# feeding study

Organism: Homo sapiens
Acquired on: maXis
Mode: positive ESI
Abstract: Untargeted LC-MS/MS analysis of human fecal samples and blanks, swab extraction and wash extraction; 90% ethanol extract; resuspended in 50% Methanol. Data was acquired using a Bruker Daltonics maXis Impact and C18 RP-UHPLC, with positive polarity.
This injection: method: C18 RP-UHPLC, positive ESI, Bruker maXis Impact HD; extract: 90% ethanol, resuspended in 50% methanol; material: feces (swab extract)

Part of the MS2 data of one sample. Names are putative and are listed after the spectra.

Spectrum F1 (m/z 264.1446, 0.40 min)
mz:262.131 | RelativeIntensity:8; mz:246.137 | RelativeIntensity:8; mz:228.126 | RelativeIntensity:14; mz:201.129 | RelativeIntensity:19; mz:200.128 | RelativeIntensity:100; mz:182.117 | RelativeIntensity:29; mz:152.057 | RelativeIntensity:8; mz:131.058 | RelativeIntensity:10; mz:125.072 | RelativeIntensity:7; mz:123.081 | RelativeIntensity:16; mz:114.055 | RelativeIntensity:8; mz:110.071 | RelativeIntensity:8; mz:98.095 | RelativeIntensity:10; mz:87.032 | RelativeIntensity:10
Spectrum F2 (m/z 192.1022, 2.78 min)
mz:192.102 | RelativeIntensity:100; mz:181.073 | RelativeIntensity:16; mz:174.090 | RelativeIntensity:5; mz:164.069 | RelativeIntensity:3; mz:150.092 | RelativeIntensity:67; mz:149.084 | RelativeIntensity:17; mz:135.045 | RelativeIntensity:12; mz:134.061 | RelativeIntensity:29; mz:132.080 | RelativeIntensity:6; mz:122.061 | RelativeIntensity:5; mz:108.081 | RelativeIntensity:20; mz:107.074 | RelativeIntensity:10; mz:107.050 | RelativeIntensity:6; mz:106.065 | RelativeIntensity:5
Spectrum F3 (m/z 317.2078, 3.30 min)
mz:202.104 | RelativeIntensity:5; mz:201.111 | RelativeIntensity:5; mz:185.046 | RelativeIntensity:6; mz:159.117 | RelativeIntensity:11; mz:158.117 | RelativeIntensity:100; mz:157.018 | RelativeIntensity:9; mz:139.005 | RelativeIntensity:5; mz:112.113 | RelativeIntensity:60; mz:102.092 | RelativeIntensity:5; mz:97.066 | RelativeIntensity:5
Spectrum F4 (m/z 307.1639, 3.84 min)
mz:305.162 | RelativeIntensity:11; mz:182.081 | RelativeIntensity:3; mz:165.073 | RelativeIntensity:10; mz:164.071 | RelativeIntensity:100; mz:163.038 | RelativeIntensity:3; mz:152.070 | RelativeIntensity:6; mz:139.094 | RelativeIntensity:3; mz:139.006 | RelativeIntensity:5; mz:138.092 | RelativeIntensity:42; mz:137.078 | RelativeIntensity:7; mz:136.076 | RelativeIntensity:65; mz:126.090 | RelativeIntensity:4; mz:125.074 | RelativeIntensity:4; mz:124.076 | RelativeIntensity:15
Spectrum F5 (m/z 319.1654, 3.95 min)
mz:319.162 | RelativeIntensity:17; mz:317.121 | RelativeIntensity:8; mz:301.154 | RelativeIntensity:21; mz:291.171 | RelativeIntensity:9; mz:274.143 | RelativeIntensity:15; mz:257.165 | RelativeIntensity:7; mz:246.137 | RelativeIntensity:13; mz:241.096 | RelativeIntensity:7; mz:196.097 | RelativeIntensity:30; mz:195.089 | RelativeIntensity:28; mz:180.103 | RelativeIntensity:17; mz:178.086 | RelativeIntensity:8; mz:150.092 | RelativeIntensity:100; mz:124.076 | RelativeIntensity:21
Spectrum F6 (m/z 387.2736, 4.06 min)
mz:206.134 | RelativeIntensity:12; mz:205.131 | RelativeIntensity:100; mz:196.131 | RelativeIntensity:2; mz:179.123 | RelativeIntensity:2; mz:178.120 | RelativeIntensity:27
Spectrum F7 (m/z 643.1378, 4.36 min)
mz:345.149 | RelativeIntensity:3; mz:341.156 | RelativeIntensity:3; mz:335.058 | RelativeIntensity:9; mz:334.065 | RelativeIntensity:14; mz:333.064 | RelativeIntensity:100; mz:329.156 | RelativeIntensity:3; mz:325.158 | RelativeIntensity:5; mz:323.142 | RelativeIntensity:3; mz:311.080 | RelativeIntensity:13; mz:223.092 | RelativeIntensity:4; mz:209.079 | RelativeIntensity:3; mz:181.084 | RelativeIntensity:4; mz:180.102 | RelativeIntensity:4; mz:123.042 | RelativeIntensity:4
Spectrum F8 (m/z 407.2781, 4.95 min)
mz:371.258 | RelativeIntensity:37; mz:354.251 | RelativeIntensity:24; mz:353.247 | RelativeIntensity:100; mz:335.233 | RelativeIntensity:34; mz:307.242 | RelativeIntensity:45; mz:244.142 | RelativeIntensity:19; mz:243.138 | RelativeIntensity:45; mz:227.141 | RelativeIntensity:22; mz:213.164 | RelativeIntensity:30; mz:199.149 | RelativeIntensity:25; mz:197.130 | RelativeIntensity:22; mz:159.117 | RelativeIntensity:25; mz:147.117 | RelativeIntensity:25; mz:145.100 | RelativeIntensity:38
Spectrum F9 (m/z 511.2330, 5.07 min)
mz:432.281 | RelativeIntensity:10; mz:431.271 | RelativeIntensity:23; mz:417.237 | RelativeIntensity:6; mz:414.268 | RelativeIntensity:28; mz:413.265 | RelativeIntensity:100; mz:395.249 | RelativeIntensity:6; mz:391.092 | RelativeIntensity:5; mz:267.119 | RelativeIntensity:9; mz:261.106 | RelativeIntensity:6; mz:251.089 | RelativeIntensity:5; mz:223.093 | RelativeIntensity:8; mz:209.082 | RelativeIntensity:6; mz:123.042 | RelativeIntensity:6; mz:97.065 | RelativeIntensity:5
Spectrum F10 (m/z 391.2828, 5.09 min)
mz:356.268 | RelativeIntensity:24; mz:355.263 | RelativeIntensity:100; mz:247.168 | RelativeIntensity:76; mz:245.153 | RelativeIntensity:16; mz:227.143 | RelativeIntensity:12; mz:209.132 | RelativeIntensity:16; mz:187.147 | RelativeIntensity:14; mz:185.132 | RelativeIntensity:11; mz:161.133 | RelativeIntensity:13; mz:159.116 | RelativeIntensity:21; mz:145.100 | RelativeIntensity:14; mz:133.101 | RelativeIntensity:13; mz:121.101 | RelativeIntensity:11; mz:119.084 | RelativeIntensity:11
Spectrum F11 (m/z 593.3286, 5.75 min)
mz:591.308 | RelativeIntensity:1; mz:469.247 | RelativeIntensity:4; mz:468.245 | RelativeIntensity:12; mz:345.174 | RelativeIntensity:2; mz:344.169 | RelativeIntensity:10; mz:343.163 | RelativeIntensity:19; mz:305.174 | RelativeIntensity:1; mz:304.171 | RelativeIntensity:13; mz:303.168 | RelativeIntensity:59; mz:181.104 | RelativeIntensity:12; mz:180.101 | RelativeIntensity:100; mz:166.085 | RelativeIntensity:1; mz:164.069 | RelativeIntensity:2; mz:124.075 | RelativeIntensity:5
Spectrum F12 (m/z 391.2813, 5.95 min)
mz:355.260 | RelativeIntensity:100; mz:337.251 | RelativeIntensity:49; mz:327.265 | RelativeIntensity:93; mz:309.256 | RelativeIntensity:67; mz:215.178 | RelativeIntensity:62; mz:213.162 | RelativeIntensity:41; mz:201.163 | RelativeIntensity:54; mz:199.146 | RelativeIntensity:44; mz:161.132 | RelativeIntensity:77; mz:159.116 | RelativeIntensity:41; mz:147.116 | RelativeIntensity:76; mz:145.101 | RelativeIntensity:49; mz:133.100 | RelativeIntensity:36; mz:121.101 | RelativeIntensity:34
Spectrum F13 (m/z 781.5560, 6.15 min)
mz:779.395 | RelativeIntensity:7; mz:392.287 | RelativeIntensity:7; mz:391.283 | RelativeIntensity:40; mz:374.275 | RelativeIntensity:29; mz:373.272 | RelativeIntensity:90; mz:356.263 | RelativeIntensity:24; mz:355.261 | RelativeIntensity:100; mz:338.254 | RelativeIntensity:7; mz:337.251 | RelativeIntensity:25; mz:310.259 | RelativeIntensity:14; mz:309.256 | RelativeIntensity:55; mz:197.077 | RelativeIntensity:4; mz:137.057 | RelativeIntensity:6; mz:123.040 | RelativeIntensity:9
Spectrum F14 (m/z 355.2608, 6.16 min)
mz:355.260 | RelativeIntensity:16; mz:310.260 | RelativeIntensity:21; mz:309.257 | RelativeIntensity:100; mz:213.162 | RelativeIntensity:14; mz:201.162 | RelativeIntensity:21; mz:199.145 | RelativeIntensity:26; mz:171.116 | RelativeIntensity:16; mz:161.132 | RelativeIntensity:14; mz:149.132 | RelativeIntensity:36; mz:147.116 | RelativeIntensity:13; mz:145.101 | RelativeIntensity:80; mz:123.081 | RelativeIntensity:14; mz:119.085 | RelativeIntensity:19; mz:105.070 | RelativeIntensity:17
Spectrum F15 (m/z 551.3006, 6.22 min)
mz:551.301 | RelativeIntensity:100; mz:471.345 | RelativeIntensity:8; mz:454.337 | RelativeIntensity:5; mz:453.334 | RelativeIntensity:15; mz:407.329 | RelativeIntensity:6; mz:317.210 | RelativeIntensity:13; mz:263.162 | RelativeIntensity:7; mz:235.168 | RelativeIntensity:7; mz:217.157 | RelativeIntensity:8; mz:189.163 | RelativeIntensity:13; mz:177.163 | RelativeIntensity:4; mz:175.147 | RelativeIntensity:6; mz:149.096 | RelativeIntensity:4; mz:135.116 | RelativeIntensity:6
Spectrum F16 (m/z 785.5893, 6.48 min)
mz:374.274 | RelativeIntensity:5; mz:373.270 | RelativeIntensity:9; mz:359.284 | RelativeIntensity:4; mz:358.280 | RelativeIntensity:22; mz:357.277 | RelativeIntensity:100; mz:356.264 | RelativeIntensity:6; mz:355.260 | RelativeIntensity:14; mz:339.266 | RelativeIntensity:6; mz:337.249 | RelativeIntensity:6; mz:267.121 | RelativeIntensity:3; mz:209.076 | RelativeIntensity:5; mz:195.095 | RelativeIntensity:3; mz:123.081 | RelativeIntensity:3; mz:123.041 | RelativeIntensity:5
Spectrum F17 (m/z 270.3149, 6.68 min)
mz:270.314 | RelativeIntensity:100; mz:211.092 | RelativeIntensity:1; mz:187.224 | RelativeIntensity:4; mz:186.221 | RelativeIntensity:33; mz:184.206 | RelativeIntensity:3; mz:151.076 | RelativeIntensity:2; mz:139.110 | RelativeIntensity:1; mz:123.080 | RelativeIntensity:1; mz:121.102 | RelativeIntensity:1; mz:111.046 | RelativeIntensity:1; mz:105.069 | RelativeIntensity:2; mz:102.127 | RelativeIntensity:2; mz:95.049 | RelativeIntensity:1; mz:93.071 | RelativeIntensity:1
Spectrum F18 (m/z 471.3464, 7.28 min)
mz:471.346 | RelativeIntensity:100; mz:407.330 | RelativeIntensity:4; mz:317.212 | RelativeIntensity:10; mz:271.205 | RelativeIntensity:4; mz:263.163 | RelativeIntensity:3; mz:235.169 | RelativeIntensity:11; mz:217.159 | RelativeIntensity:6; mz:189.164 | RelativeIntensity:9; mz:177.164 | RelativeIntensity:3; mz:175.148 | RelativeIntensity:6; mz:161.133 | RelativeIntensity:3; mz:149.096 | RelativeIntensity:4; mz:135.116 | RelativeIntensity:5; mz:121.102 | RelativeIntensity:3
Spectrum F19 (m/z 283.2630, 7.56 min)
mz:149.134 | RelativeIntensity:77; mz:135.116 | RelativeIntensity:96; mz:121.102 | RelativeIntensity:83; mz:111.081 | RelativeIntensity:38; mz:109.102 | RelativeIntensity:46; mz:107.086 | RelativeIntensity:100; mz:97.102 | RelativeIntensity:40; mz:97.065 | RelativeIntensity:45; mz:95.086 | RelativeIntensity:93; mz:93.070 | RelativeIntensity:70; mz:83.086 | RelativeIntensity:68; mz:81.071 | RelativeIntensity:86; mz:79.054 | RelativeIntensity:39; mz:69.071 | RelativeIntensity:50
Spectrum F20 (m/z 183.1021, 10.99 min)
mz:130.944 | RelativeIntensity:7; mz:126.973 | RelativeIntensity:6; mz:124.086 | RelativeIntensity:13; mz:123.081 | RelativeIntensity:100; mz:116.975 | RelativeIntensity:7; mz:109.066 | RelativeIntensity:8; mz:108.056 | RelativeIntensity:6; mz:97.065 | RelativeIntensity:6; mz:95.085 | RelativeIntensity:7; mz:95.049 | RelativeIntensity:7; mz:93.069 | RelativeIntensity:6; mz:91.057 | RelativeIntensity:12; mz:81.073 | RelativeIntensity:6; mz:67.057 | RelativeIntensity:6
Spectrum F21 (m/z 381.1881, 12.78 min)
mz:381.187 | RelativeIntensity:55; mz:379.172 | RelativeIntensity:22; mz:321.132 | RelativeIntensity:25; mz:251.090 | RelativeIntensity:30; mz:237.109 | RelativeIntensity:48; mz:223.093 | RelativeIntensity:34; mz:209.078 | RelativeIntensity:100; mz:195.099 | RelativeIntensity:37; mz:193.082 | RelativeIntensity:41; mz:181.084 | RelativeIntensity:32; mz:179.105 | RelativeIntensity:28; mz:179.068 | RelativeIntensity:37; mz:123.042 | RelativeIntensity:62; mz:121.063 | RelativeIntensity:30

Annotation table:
F1 (264.1446): Likely formula C11H21NO6 ([M+H]+, ion C11H22NO6+). Class: Carboxylic acids and derivatives.
Peak assignments: 200.128: C10H18NO3+ (CH2O2 + H2O lost) | 182.117: C10H16NO2+ (CH6O4 lost) | 152.057: C4H10NO5+ | 114.055: C5H8NO2+ | 98.095: C6H12N+
Structure candidates for C11H21NO6 [M+H]+, most likely first: 0.19 CC(C)CC(NCC(=O)C(O)C(O)CO)C(=O)O | 0.16 CC(C)CC(NCC1(O)OCC(O)C1O)C(=O)O (in silico) | 0.65 none of these
F2 (192.1022): Ion formula C11H14NO2+; adduct and structure open.
Peak assignments: 192.102: C11H14NO2+ precursor | 174.090: C11H12NO+ (H2O lost) | 164.069: C9H10NO2+ (C2H4 lost) | 150.092: C9H12NO+ (C2H2O lost) | 135.045: C8H7O2+ (C3H7N lost) | 134.061: C8H8NO+ (C3H6O lost) | 132.080: C9H10N+ (C2H4O2 lost) | 122.061: C7H8NO+ (C4H6O lost) | 108.081: C7H10N+ (C4H4O2 lost) | 107.050: C7H7O+ (C4H7NO lost) | 106.065: C7H8N+ (C4H6O2 lost)
F3 (317.2078): Likely formula C15H28N2O5 ([M+H]+, ion C15H29N2O5+).
Peak assignments: 201.111: C10H17O4+ | 159.117: C12H15+ | 158.117: C8H16NO2+ | 112.113: C7H14N+ | 102.092: C5H12NO+ | 97.066: C6H9O+
Structure candidates for C15H28N2O5 [M+H]+, most likely first: 0.09 CC(C)CC(NC(=O)C(C)NC(CC(C)C)C(=O)O)C(=O)O (in silico) | 0.04 CCC(C)C(NC(=O)C(C)NC(CC(C)C)C(=O)O)C(=O)O (in silico) | 0.87 none of these
F4 (307.1639): Ion formula C16H23N2O4+; adduct and structure open.
Peak assignments: 164.071: C9H10NO2+ | 152.070: C8H10NO2+ | 138.092: C8H12NO+ | 136.076: C8H10NO+ | 124.076: C7H10NO+
F5 (319.1654): Ion formula C17H23N2O4+; adduct and structure open.
Peak assignments: 319.162: C17H23N2O4+ precursor | 301.154: C17H21N2O3+ (H2O lost) | 291.171: C16H23N2O3+ (CO lost) | 274.143: C16H20NO3+ (CH3NO lost) | 257.165: C16H21N2O+ (CH2O3 lost) | 241.096: C14H13N2O2+ (C3H10O2 lost) | 196.097: C10H14NO3+ | 180.103: C10H14NO2+ | 178.086: C10H12NO2+ | 150.092: C9H12NO+ | 124.076: C7H10NO+
F6 (387.2736): Ion formula C20H36N4NaO2+; adduct and structure open.
Peak assignments: 178.120: C9H17NNaO+
F7 (643.1378): Ion formula C24H28N8NaO8S2+; adduct and structure open. Class: Benzene and substituted derivatives.
F8 (407.2781): C24H38O5, [M+H]+: 3-alpha-7-beta-12-keto or an isomer (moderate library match). CC(CCC(=O)O)C1CCC2C3C(O)CC4CC(O)CCC4(C)C3CC(=O)C12C.
Peak assignments: 371.258: C24H35O3+ (2 H2O lost) | 353.247: C24H33O2+ (3 H2O lost) | 335.233: C24H31O+ (H8O4 lost) | 307.242: C23H31+ | 213.164: C16H21+ | 199.149: C15H19+ | 159.117: C12H15+ | 147.117: C11H15+ | 145.100: C11H13+
F9 (511.2330): Likely formula C24H40O8S ([M+Na]+, ion C24H40NaO8S+).
Peak assignments: 413.265: C24H38NaO4+ (H2O4S lost) | 223.093: C10H16NaO4+ | 97.065: C6H9O+
Structure candidates for C24H40O8S [M+Na]+, most likely first: 0.14 Cholic acid 3-sulfate, CC(CCC(=O)O)C1CCC2C3C(O)CC4CC(OS(=O)(=O)O)CCC4(C)C3CC(O)C12C | 0.86 none of these
F10 (391.2828): cholic acid, CC(CCC(=O)O)C1CCC2C3C(O)CC4CC(O)CCC4(C)C3CC(O)C12C or a close isomer (C24H40O5, [M+H-H2O]+). Class: Steroids and steroid derivatives.
Peak assignments: 355.263: C24H35O2+ (2 H2O lost) | 247.168: C16H23O2+ | 245.153: C16H21O2+ | 209.132: C16H17+ | 187.147: C14H19+ | 185.132: C14H17+ | 161.133: C12H17+ | 159.116: C12H15+ | 145.100: C11H13+ | 133.101: C10H13+ | 121.101: C9H13+ | 119.084: C9H11+
Structure candidates, most likely first: 0.16 3alpha,12alpha-Dihydroxy-5beta-chol-8-en-24-oic Acid, CC(CCC(=O)O)C1CCC2C3=C(CC(O)C21C)C1(C)CCC(O)CC1CC3 as [M+H]+ | 0.10 cholic acid, CC(CCC(=O)O)C1CCC2C3C(O)CC4CC(O)CCC4(C)C3CC(O)C12C as [M+H-H2O]+ | 0.03 avicholic acid, CC(CCC(=O)O)C1C(O)CC2C3C(O)CC4CC(O)CCC4(C)C3CCC21C as [M+H-H2O]+ | 0.71 none of these
F11 (593.3286): Likely formula C33H44N4O6 ([M+H]+, ion C33H45N4O6+). Class: Tetrapyrroles and derivatives.
Peak assignments: 468.245: C26H34N3O5+ | 180.101: C10H14NO2+ | 124.075: C7H10NO+
Structure candidates for C33H44N4O6 [M+H]+, most likely first: 0.47 Urobilinogen, CCC1=C(C)C(Cc2[nH]c(Cc3[nH]c(CC4NC(=O)C(C)=C4CC)c(C)c3CCC(=O)O)c(CCC(=O)O)c2C)NC1=O | 0.14 CCC1=C(C)C(Cc2[nH]c(Cc3[nH]c(CC4NC(=O)C(CC)=C4C)c(C)c3CCC(=O)O)c(CCC(=O)O)c2C)NC1=O | 0.39 none of these
F12 (391.2813): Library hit: 12-Ketolithocholic acid; C24H38O4; [M+H]+; CC(CCC(=O)O)C1CCC2C3CCC4CC(O)CCC4(C)C3CC(=O)C12C.
Peak assignments: 355.260: C24H35O2+ (2 H2O lost) | 337.251: C24H33O+ (3 H2O lost) | 327.265: C23H35O+ (CH2O2 + H2O lost) | 309.256: C23H33+ (CH6O4 lost) | 215.178: C16H23+ | 213.162: C16H21+ | 201.163: C15H21+ | 199.146: C15H19+ | 161.132: C12H17+ | 159.116: C12H15+ | 147.116: C11H15+ | 145.101: C11H13+ | 133.100: C10H13+ | 121.101: C9H13+
F13 (781.5560): Ion formula C48H77O8+; adduct and structure open.
Peak assignments: 391.283: C24H39O4+ | 373.272: C24H37O3+ | 355.261: C24H35O2+ | 337.251: C24H33O+ | 309.256: C23H33+
F14 (355.2608): Ion formula C24H35O2+; adduct and structure open. Class: Steroids and steroid derivatives. May be an in-source fragment.
Peak assignments: 355.260: C24H35O2+ precursor | 309.257: C23H33+ (CH2O2 lost) | 213.162: C16H21+ | 201.162: C15H21+ | 171.116: C13H15+ | 161.132: C12H17+ | 149.132: C11H17+ | 147.116: C11H15+ | 145.101: C11H13+ | 119.085: C9H11+ | 105.070: C8H9+
F15 (551.3006): Likely formula C30H46O7S ([M+H]+, ion C30H47O7S+).
Peak assignments: 551.301: C30H47O7S+ precursor | 471.345: C30H47O4+ (SO3 lost) | 453.334: C30H45O3+ (H2O4S lost) | 317.210: C20H29O3+ | 263.162: C16H23O3+ | 235.168: C15H23O2+ | 217.157: C15H21O+ | 189.163: C14H21+ | 177.163: C13H21+ | 175.147: C13H19+ | 149.096: C10H13O+ | 135.116: C10H15+
Structure candidates for C30H46O7S [M+H]+, most likely first: 0.20 CC1(C(=O)O)CCC2(C)CCC3(C)C(=CC(=O)C4C5(C)CCC(OS(=O)(=O)O)C(C)(C)C5CCC43C)C2C1 (in silico) | 0.80 none of these
F16 (785.5893): Ion formula C48H81O8+; adduct and structure open.
Peak assignments: 373.270: C24H37O3+ | 357.277: C24H37O2+ | 355.260: C24H35O2+ | 339.266: C24H35O+ | 337.249: C24H33O+
Structure candidates for C24H40O4 [2M+H]+, most likely first: 0.30 Deoxycholic acid, CC(CCC(=O)O)C1CCC2C3CCC4CC(O)CCC4(C)C3CC(O)C12C | 0.13 ChenoDeoxyCholic acid, CC(CCC(=O)O)C1CCC2C3C(O)CC4CC(O)CCC4(C)C3CCC12C | 0.05 Hyodeoxycholic acid, CC(CCC(=O)O)C1CCC2C3CC(O)C4CC(O)CCC4(C)C3CCC12C | 0.04 CC(CCC(=O)O)C1CCC2C3CCC4CC(O)CCC4(C)C3C(O)CC12C | 0.03 1beta,3alpha-Dihydroxy-5beta-cholan-24-oic Acid, CC(CCC(=O)O)C1CCC2C3CCC4CC(O)CC(O)C4(C)C3CCC12C | 0.45 none of these
F17 (270.3149): Ion formula C18H40N+; adduct and structure open.
Peak assignments: 270.314: C18H40N+ precursor | 186.221: C12H28N+ (C6H12 lost) | 184.206: C12H26N+ (C6H14 lost) | 102.127: C6H16N+
F18 (471.3464): Ion formula C30H47O4+; adduct and structure open.
Peak assignments: 471.346: C30H47O4+ precursor | 407.330: C29H43O+ (CH2O2 + H2O lost) | 317.212: C20H29O3+ | 271.205: C19H27O+ | 263.163: C16H23O3+ | 235.169: C15H23O2+ | 217.159: C15H21O+ | 189.164: C14H21+ | 177.164: C13H21+ | 175.148: C13H19+ | 161.133: C12H17+ | 149.096: C10H13O+ | 135.116: C10H15+ | 121.102: C9H13+
F19 (283.2630): Ion formula C18H35O2+; adduct and structure open.
Peak assignments: 149.134: C11H17+ | 135.116: C10H15+ | 121.102: C9H13+ | 111.081: C7H11O+ | 109.102: C8H13+ | 107.086: C8H11+ | 97.102: C7H13+ | 97.065: C6H9O+ | 95.086: C7H11+ | 93.070: C7H9+ | 83.086: C6H11+ | 81.071: C6H9+ | 79.054: C6H7+ | 69.071: C5H9+
F20 (183.1021): Ion formula C10H15O3+; adduct and structure open.
Peak assignments: 109.066: C7H9O+ (C3H6O2 lost) | 97.065: C6H9O+ (C4H6O2 lost) | 95.085: C7H11+ (C3H4O3 lost) | 95.049: C6H7O+ (C4H8O2 lost) | 93.069: C7H9+ (C3H6O3 lost)
F21 (381.1881): Likely formula C18H30O7 ([M+Na]+, ion C18H30NaO7+).
Peak assignments: 381.187: C18H30NaO7+ precursor | 321.132: C15H22NaO6+ (C3H8O lost) | 251.090: C11H16NaO5+ | 223.093: C10H16NaO4+
